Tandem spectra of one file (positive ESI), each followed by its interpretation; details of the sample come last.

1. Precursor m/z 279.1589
    productMz 57.0706 | int 21 | ann C4H9+
    productMz 81.0703 | int 21 | ann C6H9+ (loss of C10H14O4)
    productMz 93.0702 | int 27 | ann C7H9+ (loss of C9H14O4)
    productMz 95.0859 | int 20 | ann C7H11+ (loss of C9H12O4)
    productMz 107.0857 | int 20 | ann C8H11+ (loss of C8H12O4)
    productMz 121.1012 | int 22 | ann C9H13+ (loss of C7H10O4)
    productMz 135.1167 | int 23 | ann C10H15+ (loss of C6H8O4)
    productMz 149.0231 | int 100 | ann C8H5O3+ (loss of C8H18O)
    productMz 192.9110 | int 20
    productMz 219.1740 | int 18
Assignment: C16H23O4+; most likely C16H22O4 as [M+H]+. No structure assigned. (p = 1.00). Retention 46.4 min.
Possible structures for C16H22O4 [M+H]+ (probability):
  0.16 Dibutyl phthalate, CCCCOC(=O)c1ccccc1C(=O)OCCCC
  0.05 Diisobutyl phthalate, CC(C)COC(=O)c1ccccc1C(=O)OCC(C)C
  0.79 something else

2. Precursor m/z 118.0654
    productMz 53.0393 | int 26 | ann C4H5+ (loss of C4H3N)
    productMz 58.0658 | int 12
    productMz 59.0736 | int 12
    productMz 72.0449 | int 41
    productMz 72.0813 | int 8
    productMz 91.0546 | int 100 | ann C7H7+ (loss of HCN)
    productMz 92.9993 | int 18
    productMz 95.0495 | int 18
    productMz 100.1124 | int 10
    productMz 118.0650 | int 62 | ann C8H8N+ precursor
Assignment: Ion formula C8H8N+; adduct and structure open. (p = 0.90). Retention 46.4 min.

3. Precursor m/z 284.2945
    productMz 57.0706 | int 11 | ann C4H9+
    productMz 81.0702 | int 11 | ann C6H9+
    productMz 89.0600 | int 10
    productMz 95.0858 | int 8 | ann C7H11+ (loss of C11H27NO)
    productMz 99.0807 | int 35 | ann C6H11O+ (loss of C12H27N)
    productMz 109.1014 | int 8 | ann C8H13+ (loss of C10H25NO)
    productMz 119.0492 | int 7
    productMz 186.2214 | int 8 | ann C12H28N+ (loss of C6H10O)
    productMz 198.2214 | int 17 | ann C13H28N+ (loss of C5H10O)
    productMz 284.2941 | int 100 | ann C18H38NO+ precursor
Assignment: C18H38NO+; most likely C18H37NO as [M+H]+. No structure assigned. (p = 0.93). Retention 46.5 min.

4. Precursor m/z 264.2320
    productMz 57.0706 | int 10 | ann C4H9+
    productMz 67.0549 | int 9 | ann C5H7+ (loss of C12H23NO)
    productMz 81.0704 | int 19 | ann C6H9+ (loss of C11H21NO)
    productMz 95.0858 | int 19 | ann C7H11+ (loss of C10H19NO)
    productMz 101.9501 | int 17
    productMz 109.1014 | int 13 | ann C8H13+ (loss of C9H17NO)
    productMz 142.9762 | int 14
    productMz 160.9866 | int 20
    productMz 219.1739 | int 100 | ann C15H23O+ (loss of C2H7N)
    productMz 220.1774 | int 17
Assignment: Ion formula C17H30NO+; adduct and structure open. Likely class: Benzene and substituted derivatives. (p = 0.92). Retention 46.5 min.

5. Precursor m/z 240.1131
    productMz 57.0706 | int 24 | ann C4H9+ (loss of C10H5N3O)
    productMz 89.0601 | int 20
    productMz 94.0655 | int 89 | ann C6H8N+ (loss of C8H6N2O)
    productMz 119.0604 | int 92 | ann C7H7N2+ (loss of C7H7NO)
    productMz 122.0601 | int 42 | ann C7H8NO+ (loss of C7H6N2)
    productMz 195.0915 | int 100 | ann C13H11N2+ (loss of CH3NO)
    productMz 200.2007 | int 33
    productMz 200.2370 | int 46
    productMz 223.0863 | int 26 | ann C14H11N2O+ (loss of NH3)
    productMz 240.1129 | int 65 | ann C14H14N3O+ precursor
Assignment: C14H14N3O+; most likely C14H13N3O as [M+H]+. No structure assigned. (p = 0.95). Retention 46.5 min.

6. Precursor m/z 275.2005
    productMz 81.0703 | int 43 | ann C6H9+ (loss of C12H18O2)
    productMz 93.0702 | int 40 | ann C7H9+ (loss of C11H18O2)
    productMz 107.0857 | int 34 | ann C8H11+ (loss of C10H16O2)
    productMz 119.0855 | int 39 | ann C9H11+ (loss of C9H16O2)
    productMz 121.1012 | int 38 | ann C9H13+ (loss of C9H14O2)
    productMz 133.1011 | int 47 | ann C10H13+ (loss of C8H14O2)
    productMz 135.1167 | int 36 | ann C10H15+ (loss of C8H12O2)
    productMz 219.1740 | int 41 | ann C15H23O+ (loss of C3H4O)
    productMz 235.1688 | int 100 | ann C15H23O2+ (loss of C3H4)
    productMz 275.2001 | int 64 | ann C18H27O2+ precursor
Assignment: Ion formula C18H27O2+; adduct and structure open. Likely class: Fatty Acyls. (p = 1.00). Retention 46.5 min.

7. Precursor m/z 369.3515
    productMz 81.0704 | int 48 | ann C6H9+
    productMz 95.0859 | int 45 | ann C7H11+
    productMz 105.0701 | int 100 | ann C8H9+
    productMz 109.1014 | int 43 | ann C8H13+
    productMz 121.0648 | int 44
    productMz 135.1168 | int 45 | ann C10H15+
    productMz 147.1167 | int 55 | ann C11H15+
    productMz 161.1322 | int 44 | ann C12H17+
    productMz 175.0152 | int 44
    productMz 315.1349 | int 90
Assignment: Ion formula C27H45+; adduct and structure open. Likely class: Steroids and steroid derivatives. (p = 1.00). Retention 46.5 min.
Possible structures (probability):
  0.05 Cholesterol, CC(C)CCCC(C)C1CCC2C3CC=C4CC(O)CCC4(C)C3CCC12C as [M+H-H2O]+
  0.04 CC(C)CCCC(C)C1CCC2C3CCC4CC(O)CC(O)C4(C)C3CCC12C as [M+H-2H2O]+
  0.04 5-beta-cholestan-3-beta,6-beta-diol, CC(C)CCCC(C)C1CCC2C3CC(O)C4CC(O)CCC4(C)C3CCC12C as [M+H-2H2O]+
  0.87 something else

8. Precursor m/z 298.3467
    productMz 57.0706 | int 4 | ann C4H9+
    productMz 71.0861 | int 4 | ann C5H11+
    productMz 81.0702 | int 1
    productMz 88.0220 | int 1
    productMz 102.1278 | int 1 | ann C6H16N+ (loss of C14H28)
    productMz 186.2214 | int 17 | ann C12H28N+ (loss of C8H16)
    productMz 187.2247 | int 2
    productMz 232.9285 | int 1
    productMz 256.2629 | int 1
    productMz 298.3463 | int 100 | ann C20H44N+ precursor
Assignment: Ion formula C20H44N+; adduct and structure open. Likely class: Organonitrogen compounds. (p = 0.97). Retention 46.6 min.

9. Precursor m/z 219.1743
    productMz 57.0706 | int 1 | ann C4H9+ (loss of C11H14O)
    productMz 119.0491 | int 1 | ann C8H7O+ (loss of C7H16)
    productMz 135.9267 | int 1
    productMz 161.1323 | int 1 | ann C12H17+ (loss of C3H6O)
    productMz 203.1428 | int 11 | ann C14H19O+ (loss of CH4)
    productMz 204.1465 | int 2
    productMz 205.1585 | int 2 | ann C14H21O+ (loss of CH2)
    productMz 219.1740 | int 100 | ann C15H23O+ precursor
Assignment: Ion formula C15H23O+; adduct and structure open. (p = 1.00). Retention 46.6 min.
Possible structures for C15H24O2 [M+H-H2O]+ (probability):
  0.29 3,5-Di-tert-butyl-4-hydroxybenzyl alcohol, CC(C)(C)c1cc(CO)cc(C(C)(C)C)c1O
  0.05 2,6-di-tert-butyl-4-methoxyphenol, COc1cc(C(C)(C)C)c(O)c(C(C)(C)C)c1
  0.66 something else

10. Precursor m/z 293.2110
    productMz 57.0706 | int 28 | ann C4H9+
    productMz 81.0704 | int 64 | ann C6H9+
    productMz 93.0702 | int 28 | ann C7H9+
    productMz 95.0859 | int 38 | ann C7H11+ (loss of C11H18O3)
    productMz 98.9845 | int 36
    productMz 105.0700 | int 30 | ann C8H9+ (loss of C10H20O3)
    productMz 109.0650 | int 39 | ann C7H9O+ (loss of C11H20O2)
    productMz 119.0858 | int 33 | ann C9H11+ (loss of C9H18O3)
    productMz 133.1012 | int 31 | ann C10H13+ (loss of C8H16O3)
    productMz 219.1741 | int 100 | ann C15H23O+ (loss of C3H6O2)
Assignment: Ion formula C18H29O3+; adduct and structure open. (p = 1.00). Retention 46.6 min.

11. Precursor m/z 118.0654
    productMz 53.0393 | int 21 | ann C4H5+ (loss of C4H3N)
    productMz 59.0737 | int 13
    productMz 72.0450 | int 40
    productMz 72.0813 | int 9
    productMz 91.0546 | int 100 | ann C7H7+ (loss of HCN)
    productMz 92.9993 | int 16
    productMz 95.0495 | int 18
    productMz 100.1124 | int 8
    productMz 109.0653 | int 10
    productMz 118.0651 | int 55 | ann C8H8N+ precursor
Assignment: Ion formula C8H8N+; adduct and structure open. (p = 0.90). Retention 46.6 min.

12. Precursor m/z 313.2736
    productMz 57.0706 | int 100 | ann C4H9+
    productMz 71.0861 | int 65 | ann C5H11+
    productMz 81.0704 | int 52 | ann C6H9+
    productMz 83.0860 | int 39 | ann C6H11+
    productMz 84.9601 | int 60
    productMz 85.1016 | int 51 | ann C6H13+
    productMz 95.0859 | int 59 | ann C7H11+
    productMz 109.1014 | int 36 | ann C8H13+
    productMz 249.9178 | int 40
    productMz 267.9294 | int 70
Assignment: Ion formula C19H37O3+; adduct and structure open. (p = 1.00). Retention 46.6 min.

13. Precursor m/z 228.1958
    productMz 57.0706 | int 70 | ann C4H9+ (loss of C9H17NO2)
    productMz 81.0704 | int 57 | ann C6H9+ (loss of C7H17NO2)
    productMz 83.0860 | int 57 | ann C6H11+ (loss of C7H15NO2)
    productMz 95.0859 | int 100 | ann C7H11+ (loss of C6H15NO2)
    productMz 99.0807 | int 77 | ann C6H11O+ (loss of C7H15NO)
    productMz 105.9429 | int 56
    productMz 109.1014 | int 75 | ann C8H13+ (loss of C5H13NO2)
    productMz 116.9518 | int 76
    productMz 117.9596 | int 50
    productMz 163.9646 | int 89
Assignment: Ion formula C13H26NO2+; adduct and structure open. (p = 0.94). Retention 46.6 min.

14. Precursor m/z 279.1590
    productMz 57.0706 | int 14 | ann C4H9+
    productMz 81.0704 | int 7 | ann C6H9+ (loss of C10H14O4)
    productMz 93.0702 | int 7 | ann C7H9+ (loss of C9H14O4)
    productMz 95.0859 | int 7 | ann C7H11+ (loss of C9H12O4)
    productMz 149.0232 | int 100 | ann C8H5O3+ (loss of C8H18O)
    productMz 150.0266 | int 10
    productMz 174.9005 | int 9
    productMz 192.9109 | int 14
    productMz 210.9212 | int 7
    productMz 219.1740 | int 12
Assignment: C16H23O4+; most likely C16H22O4 as [M+H]+. No structure assigned. Likely class: Benzene and substituted derivatives. (p = 0.98). Retention 46.6 min.
Possible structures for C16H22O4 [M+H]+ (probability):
  0.18 Dibutyl phthalate, CCCCOC(=O)c1ccccc1C(=O)OCCCC
  0.06 Diisobutyl phthalate, CC(C)COC(=O)c1ccccc1C(=O)OCC(C)C
  0.03 MEHP, CCCCC(CC)COC(=O)c1ccccc1C(=O)O
  0.73 something else

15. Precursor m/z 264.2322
    productMz 57.0706 | int 6 | ann C4H9+
    productMz 81.0703 | int 6 | ann C6H9+ (loss of C11H21NO)
    productMz 95.0859 | int 6 | ann C7H11+ (loss of C10H19NO)
    productMz 101.9500 | int 17
    productMz 119.9604 | int 6
    productMz 142.9762 | int 13
    productMz 160.9868 | int 22
    productMz 195.0917 | int 7
    productMz 219.1740 | int 100 | ann C15H23O+ (loss of C2H7N)
    productMz 220.1772 | int 18
Assignment: Ion formula C17H30NO+; adduct and structure open. Likely class: Benzene and substituted derivatives. (p = 0.92). Retention 46.7 min.

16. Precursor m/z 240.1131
    productMz 57.0706 | int 21 | ann C4H9+ (loss of C10H5N3O)
    productMz 94.0655 | int 89 | ann C6H8N+ (loss of C8H6N2O)
    productMz 119.0605 | int 88 | ann C7H7N2+ (loss of C7H7NO)
    productMz 122.0601 | int 41 | ann C7H8NO+ (loss of C7H6N2)
    productMz 147.0550 | int 24 | ann C8H7N2O+ (loss of C6H7N)
    productMz 195.0916 | int 100 | ann C13H11N2+ (loss of CH3NO)
    productMz 200.2009 | int 33
    productMz 200.2369 | int 46
    productMz 223.0863 | int 34 | ann C14H11N2O+ (loss of NH3)
    productMz 240.1128 | int 60 | ann C14H14N3O+ precursor
Assignment: C14H14N3O+; most likely C14H13N3O as [M+H]+. No structure assigned. (p = 0.95). Retention 46.7 min.

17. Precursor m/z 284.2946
    productMz 57.0706 | int 16 | ann C4H9+
    productMz 71.0861 | int 10 | ann C5H11+
    productMz 81.0704 | int 12 | ann C6H9+
    productMz 89.0600 | int 11
    productMz 95.0860 | int 10 | ann C7H11+ (loss of C11H27NO)
    productMz 99.0808 | int 34 | ann C6H11O+ (loss of C12H27N)
    productMz 119.0491 | int 11
    productMz 198.2214 | int 17 | ann C13H28N+ (loss of C5H10O)
    productMz 282.2783 | int 12
    productMz 284.2942 | int 100 | ann C18H38NO+ precursor
Assignment: C18H38NO+; most likely C18H37NO as [M+H]+. No structure assigned. (p = 0.91). Retention 46.7 min.

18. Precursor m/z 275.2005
    productMz 81.0704 | int 26 | ann C6H9+ (loss of C12H18O2)
    productMz 93.0703 | int 22 | ann C7H9+ (loss of C11H18O2)
    productMz 95.0859 | int 19 | ann C7H11+ (loss of C11H16O2)
    productMz 105.0701 | int 31 | ann C8H9+ (loss of C10H18O2)
    productMz 107.0857 | int 18 | ann C8H11+ (loss of C10H16O2)
    productMz 119.0856 | int 21 | ann C9H11+ (loss of C9H16O2)
    productMz 133.1010 | int 37 | ann C10H13+ (loss of C8H14O2)
    productMz 147.1167 | int 19 | ann C11H15+ (loss of C7H12O2)
    productMz 235.1688 | int 100 | ann C15H23O2+ (loss of C3H4)
    productMz 275.2001 | int 29 | ann C18H27O2+ precursor
Assignment: Ion formula C18H27O2+; adduct and structure open. Likely class: Fatty Acyls. (p = 1.00). Retention 46.7 min.

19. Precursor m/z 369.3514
    productMz 81.0703 | int 63 | ann C6H9+
    productMz 95.0858 | int 65 | ann C7H11+
    productMz 105.0700 | int 100 | ann C8H9+
    productMz 109.1013 | int 53 | ann C8H13+
    productMz 121.0648 | int 72
    productMz 123.1169 | int 45 | ann C9H15+
    productMz 135.1167 | int 52 | ann C10H15+
    productMz 147.1165 | int 71 | ann C11H15+
    productMz 161.1322 | int 61 | ann C12H17+
    productMz 369.3499 | int 39 | ann C27H45+ precursor
Assignment: Ion formula C27H45+; adduct and structure open. Likely class: Steroids and steroid derivatives. (p = 1.00). Retention 46.7 min.
Possible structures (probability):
  0.05 Cholesterol, CC(C)CCCC(C)C1CCC2C3CC=C4CC(O)CCC4(C)C3CCC12C as [M+H-H2O]+
  0.04 CC(C)CCCC(C)C1CCC2C3CCC4CC(O)CC(O)C4(C)C3CCC12C as [M+H-2H2O]+
  0.04 5-beta-cholestan-3-beta,6-beta-diol, CC(C)CCCC(C)C1CCC2C3CC(O)C4CC(O)CCC4(C)C3CCC12C as [M+H-2H2O]+
  0.87 something else

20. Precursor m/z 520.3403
    productMz 60.0815 | int 4 | ann C3H10N+
    productMz 86.0969 | int 11 | ann C5H12N+
    productMz 104.1072 | int 74 | ann C5H14NO+
    productMz 184.0731 | int 100 | ann C5H15NO4P+
    productMz 185.0767 | int 5
    productMz 212.1178 | int 6
Assignment: Fragments are those of a lysophosphatidylcholine. Mass fits LPC 18:2, C26H50NO7P, as [M+H]+. Retention 46.7 min.

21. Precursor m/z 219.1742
    productMz 57.0705 | int 1 | ann C4H9+ (loss of C11H14O)
    productMz 135.9262 | int 1
    productMz 161.1318 | int 1 | ann C12H17+ (loss of C3H6O)
    productMz 203.1428 | int 10 | ann C14H19O+ (loss of CH4)
    productMz 204.1456 | int 1
    productMz 205.1590 | int 3 | ann C14H21O+ (loss of CH2)
    productMz 219.1739 | int 100 | ann C15H23O+ precursor
Assignment: Ion formula C15H23O+; adduct and structure open. (p = 1.00). Retention 46.7 min.
Possible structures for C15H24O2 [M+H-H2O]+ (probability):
  0.29 3,5-Di-tert-butyl-4-hydroxybenzyl alcohol, CC(C)(C)c1cc(CO)cc(C(C)(C)C)c1O
  0.05 2,6-di-tert-butyl-4-methoxyphenol, COc1cc(C(C)(C)C)c(O)c(C(C)(C)C)c1
  0.66 something else

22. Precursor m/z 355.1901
    productMz 81.0704 | int 23 | ann C6H9+
    productMz 95.0858 | int 20 | ann C7H11+
    productMz 107.0857 | int 16 | ann C8H11+
    productMz 109.1012 | int 16 | ann C8H13+
    productMz 157.0646 | int 57 | ann C11H9O+ (loss of C11H18O3)
    productMz 219.1741 | int 62 | ann C15H23O+ (loss of C7H4O3)
    productMz 253.1580 | int 100 | ann C18H21O+ (loss of C4H6O3)
    productMz 254.1606 | int 20
    productMz 267.9296 | int 17
    productMz 296.2950 | int 19
Assignment: C22H27O4+; most likely C22H26O4 as [M+H]+. No structure assigned. Likely class: Steroids and steroid derivatives. (p = 0.94). Retention 46.8 min.
Possible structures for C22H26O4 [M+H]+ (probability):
  0.13 CC(=O)Oc1ccc2c(c1)C=CC1C2CCC2(C)C(OC(C)=O)CCC12 (in silico)
  0.87 something else

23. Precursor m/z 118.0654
    productMz 53.0393 | int 23 | ann C4H5+ (loss of C4H3N)
    productMz 58.0658 | int 11
    productMz 59.0736 | int 11
    productMz 72.0449 | int 40
    productMz 91.0546 | int 100 | ann C7H7+ (loss of HCN)
    productMz 92.9993 | int 17
    productMz 95.0494 | int 14
    productMz 100.1124 | int 11
    productMz 109.0649 | int 11
    productMz 118.0650 | int 53 | ann C8H8N+ precursor
Assignment: Ion formula C8H8N+; adduct and structure open. (p = 0.90). Retention 46.8 min.

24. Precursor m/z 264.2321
    productMz 57.0706 | int 8 | ann C4H9+
    productMz 81.0703 | int 7 | ann C6H9+ (loss of C11H21NO)
    productMz 95.0858 | int 7 | ann C7H11+ (loss of C10H19NO)
    productMz 101.9501 | int 18
    productMz 109.1014 | int 6 | ann C8H13+ (loss of C9H17NO)
    productMz 119.9604 | int 6
    productMz 142.9763 | int 14
    productMz 160.9868 | int 22
    productMz 219.1740 | int 100 | ann C15H23O+ (loss of C2H7N)
    productMz 220.1773 | int 20
Assignment: Ion formula C17H30NO+; adduct and structure open. Likely class: Benzene and substituted derivatives. (p = 0.92). Retention 46.8 min.

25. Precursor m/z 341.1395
    productMz 104.0498 | int 21 | ann C7H6N+
    productMz 105.0701 | int 27 | ann C8H9+
    productMz 116.1071 | int 3
    productMz 119.0603 | int 4 | ann C7H7N2+
    productMz 123.1170 | int 4
    productMz 195.0915 | int 12 | ann C13H11N2+ (loss of C8H6N2O)
    productMz 253.0736 | int 3
    productMz 282.2786 | int 7
    productMz 297.0637 | int 3
    productMz 341.1391 | int 100 | ann C21H17N4O+ precursor
Assignment: C21H17N4O+; most likely C21H16N4O as [M+H]+. No structure assigned. (p = 0.93). Retention 46.8 min.

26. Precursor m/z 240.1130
    productMz 57.0706 | int 16 | ann C4H9+ (loss of C10H5N3O)
    productMz 94.0655 | int 100 | ann C6H8N+ (loss of C8H6N2O)
    productMz 119.0604 | int 81 | ann C7H7N2+ (loss of C7H7NO)
    productMz 122.0601 | int 26 | ann C7H8NO+ (loss of C7H6N2)
    productMz 147.0550 | int 24 | ann C8H7N2O+ (loss of C6H7N)
    productMz 195.0914 | int 87 | ann C13H11N2+ (loss of CH3NO)
    productMz 200.2006 | int 22
    productMz 200.2368 | int 32
    productMz 223.0861 | int 21 | ann C14H11N2O+ (loss of NH3)
    productMz 240.1134 | int 49 | ann C14H14N3O+ precursor
Assignment: C14H14N3O+; most likely C14H13N3O as [M+H]+. No structure assigned. (p = 0.95). Retention 46.9 min.

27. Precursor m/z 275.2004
    productMz 67.0548 | int 40 | ann C5H7+
    productMz 105.0701 | int 33 | ann C8H9+ (loss of C10H18O2)
    productMz 107.0857 | int 52 | ann C8H11+ (loss of C10H16O2)
    productMz 109.1013 | int 37 | ann C8H13+ (loss of C10H14O2)
    productMz 119.0856 | int 40 | ann C9H11+ (loss of C9H16O2)
    productMz 133.1011 | int 52 | ann C10H13+ (loss of C8H14O2)
    productMz 147.1166 | int 39 | ann C11H15+ (loss of C7H12O2)
    productMz 149.0959 | int 100 | ann C10H13O+ (loss of C8H14O)
    productMz 235.1687 | int 73 | ann C15H23O2+ (loss of C3H4)
    productMz 275.2001 | int 81 | ann C18H27O2+ precursor
Assignment: Ion formula C18H27O2+; adduct and structure open. (p = 1.00). Retention 46.9 min.

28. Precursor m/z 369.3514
    productMz 81.0703 | int 61 | ann C6H9+
    productMz 93.0702 | int 43 | ann C7H9+
    productMz 95.0858 | int 63 | ann C7H11+
    productMz 105.0701 | int 100 | ann C8H9+
    productMz 109.1013 | int 58 | ann C8H13+
    productMz 121.0649 | int 85
    productMz 123.1169 | int 51 | ann C9H15+
    productMz 135.1168 | int 55 | ann C10H15+
    productMz 147.1166 | int 77 | ann C11H15+
    productMz 161.1322 | int 64 | ann C12H17+
Assignment: Ion formula C27H45+; adduct and structure open. Likely class: Steroids and steroid derivatives. (p = 1.00). Retention 46.9 min.
Possible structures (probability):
  0.05 Cholesterol, CC(C)CCCC(C)C1CCC2C3CC=C4CC(O)CCC4(C)C3CCC12C as [M+H-H2O]+
  0.04 CC(C)CCCC(C)C1CCC2C3CCC4CC(O)CC(O)C4(C)C3CCC12C as [M+H-2H2O]+
  0.04 5-beta-cholestan-3-beta,6-beta-diol, CC(C)CCCC(C)C1CCC2C3CC(O)C4CC(O)CCC4(C)C3CCC12C as [M+H-2H2O]+
  0.87 something else

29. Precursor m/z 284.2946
    productMz 57.0706 | int 19 | ann C4H9+
    productMz 81.0704 | int 11 | ann C6H9+
    productMz 89.0601 | int 13
    productMz 99.0807 | int 40 | ann C6H11O+ (loss of C12H27N)
    productMz 119.0492 | int 21
    productMz 151.0388 | int 21
    productMz 161.0595 | int 18
    productMz 198.2212 | int 20 | ann C13H28N+ (loss of C5H10O)
    productMz 233.8990 | int 11
    productMz 284.2941 | int 100 | ann C18H38NO+ precursor
Assignment: C18H38NO+; most likely C18H37NO as [M+H]+. No structure assigned. (p = 0.93). Retention 46.9 min.

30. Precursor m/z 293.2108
    productMz 67.0548 | int 35 | ann C5H7+
    productMz 79.0547 | int 40 | ann C6H7+
    productMz 81.0703 | int 28 | ann C6H9+
    productMz 97.1015 | int 35 | ann C7H13+ (loss of C11H16O3)
    productMz 107.0857 | int 78 | ann C8H11+ (loss of C10H18O3)
    productMz 109.1014 | int 29 | ann C8H13+ (loss of C10H16O3)
    productMz 125.0961 | int 46 | ann C8H13O+ (loss of C10H16O2)
    productMz 133.1011 | int 29 | ann C10H13+ (loss of C8H16O3)
    productMz 149.0959 | int 100 | ann C10H13O+ (loss of C8H16O2)
    productMz 275.2000 | int 45 | ann C18H27O2+ (loss of H2O)
Assignment: Ion formula C18H29O3+; adduct and structure open. Likely class: Fatty Acyls. (p = 1.00). Retention 46.9 min.

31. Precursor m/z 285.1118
    productMz 57.0706 | int 9 | ann C4H9+
    productMz 99.0807 | int 25 | ann C6H11O+ (loss of C11H6O3)
    productMz 119.9937 | int 21
    productMz 121.0648 | int 13 | ann C8H9O+ (loss of C9H8O3)
    productMz 151.0388 | int 100 | ann C8H7O3+ (loss of C9H10O)
    productMz 152.0423 | int 9
    productMz 161.0594 | int 76 | ann C10H9O2+ (loss of C7H8O2)
    productMz 198.2212 | int 11
    productMz 239.1060 | int 21 | ann C16H15O2+ (loss of CH2O2)
    productMz 285.1117 | int 78 | ann C17H17O4+ precursor
Assignment: C17H17O4+; most likely C17H16O4 as [M+H]+. No structure assigned. (p = 0.97). Retention 46.9 min.

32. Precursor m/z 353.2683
    productMz 67.0548 | int 54 | ann C5H7+
    productMz 81.0703 | int 85 | ann C6H9+
    productMz 95.0859 | int 76 | ann C7H11+
    productMz 109.1013 | int 57 | ann C8H13+
    productMz 121.1012 | int 51 | ann C9H13+
    productMz 135.1167 | int 52 | ann C10H15+
    productMz 138.0493 | int 57
    productMz 149.1324 | int 42 | ann C11H17+
    productMz 219.1741 | int 48 | ann C15H23O+ (loss of C6H14O3)
    productMz 261.2208 | int 100 | ann C18H29O+ (loss of C3H8O3)
Assignment: Lipid MG 18:3 (C21H36O4, [M+H]+); chains and positions are not fixed. (p = 0.92). Retention 46.9 min.

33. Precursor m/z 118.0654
    productMz 53.0393 | int 29 | ann C4H5+ (loss of C4H3N)
    productMz 58.0658 | int 12
    productMz 59.0737 | int 14
    productMz 72.0450 | int 43
    productMz 72.0813 | int 8
    productMz 91.0546 | int 100 | ann C7H7+ (loss of HCN)
    productMz 92.9994 | int 14
    productMz 95.0494 | int 23
    productMz 100.1125 | int 10
    productMz 118.0651 | int 80 | ann C8H8N+ precursor
Assignment: Ion formula C8H8N+; adduct and structure open. (p = 0.90). Retention 47.0 min.

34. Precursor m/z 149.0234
    productMz 65.0392 | int 4 | ann C5H5+ (loss of C3O3)
    productMz 93.0338 | int 2 | ann C6H5O+ (loss of C2O2)
    productMz 93.0702 | int 2
    productMz 105.0699 | int 2
    productMz 107.0858 | int 2
    productMz 121.0285 | int 17 | ann C7H5O2+ (loss of CO)
    productMz 121.1013 | int 2
    productMz 123.9644 | int 7
    productMz 147.0805 | int 2
    productMz 149.0232 | int 100 | ann C8H5O3+ precursor
Assignment: Ion formula C8H5O3+; adduct and structure open. (p = 0.99). Retention 47.0 min.

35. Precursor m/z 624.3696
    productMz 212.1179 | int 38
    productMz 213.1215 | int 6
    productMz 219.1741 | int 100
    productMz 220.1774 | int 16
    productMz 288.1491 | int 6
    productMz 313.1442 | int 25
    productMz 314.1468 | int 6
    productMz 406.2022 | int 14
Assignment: Not annotated. Retention 47.0 min.

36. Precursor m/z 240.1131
    productMz 94.0655 | int 100 | ann C6H8N+ (loss of C8H6N2O)
    productMz 119.0605 | int 76 | ann C7H7N2+ (loss of C7H7NO)
    productMz 122.0601 | int 28 | ann C7H8NO+ (loss of C7H6N2)
    productMz 173.0827 | int 24 | ann C11H11NO+•
    productMz 185.0925 | int 35
    productMz 187.0932 | int 23
    productMz 195.0916 | int 80 | ann C13H11N2+ (loss of CH3NO)
    productMz 196.0976 | int 24
    productMz 200.2370 | int 25
    productMz 240.1126 | int 51 | ann C14H14N3O+ precursor
Assignment: C14H14N3O+; most likely C14H13N3O as [M+H]+. No structure assigned. (p = 0.93). Retention 47.0 min.

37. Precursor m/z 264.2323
    productMz 81.0703 | int 13 | ann C6H9+ (loss of C11H21NO)
    productMz 95.0860 | int 14 | ann C7H11+ (loss of C10H19NO)
    productMz 101.9502 | int 18
    productMz 109.1014 | int 9 | ann C8H13+ (loss of C9H17NO)
    productMz 121.1013 | int 8 | ann C9H13+ (loss of C8H17NO)
    productMz 142.9763 | int 14
    productMz 160.9868 | int 19
    productMz 219.1741 | int 100 | ann C15H23O+ (loss of C2H7N)
    productMz 220.1776 | int 19
    productMz 262.2246 | int 8
Assignment: Ion formula C17H30NO+; adduct and structure open. Likely class: Benzene and substituted derivatives. (p = 0.92). Retention 47.0 min.

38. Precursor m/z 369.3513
    productMz 81.0704 | int 75 | ann C6H9+
    productMz 93.0703 | int 46 | ann C7H9+
    productMz 95.0859 | int 73 | ann C7H11+
    productMz 105.0702 | int 100 | ann C8H9+
    productMz 109.1014 | int 73 | ann C8H13+
    productMz 121.0648 | int 86
    productMz 123.1170 | int 52 | ann C9H15+
    productMz 135.1168 | int 57 | ann C10H15+
    productMz 147.1167 | int 77 | ann C11H15+
    productMz 161.1324 | int 69 | ann C12H17+
Assignment: Ion formula C27H45+; adduct and structure open. Likely class: Steroids and steroid derivatives. (p = 1.00). Retention 47.0 min.
Possible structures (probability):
  0.05 Cholesterol, CC(C)CCCC(C)C1CCC2C3CC=C4CC(O)CCC4(C)C3CCC12C as [M+H-H2O]+
  0.04 CC(C)CCCC(C)C1CCC2C3CCC4CC(O)CC(O)C4(C)C3CCC12C as [M+H-2H2O]+
  0.04 5-beta-cholestan-3-beta,6-beta-diol, CC(C)CCCC(C)C1CCC2C3CC(O)C4CC(O)CCC4(C)C3CCC12C as [M+H-2H2O]+
  0.87 something else

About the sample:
Organism or sample type: Nelumbo nucifera
Instrument: Q Exactive
Study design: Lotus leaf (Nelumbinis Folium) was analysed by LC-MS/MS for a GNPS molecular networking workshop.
Run details: method: Q Exactive; material: leaf
Data set: Workshop molecular network
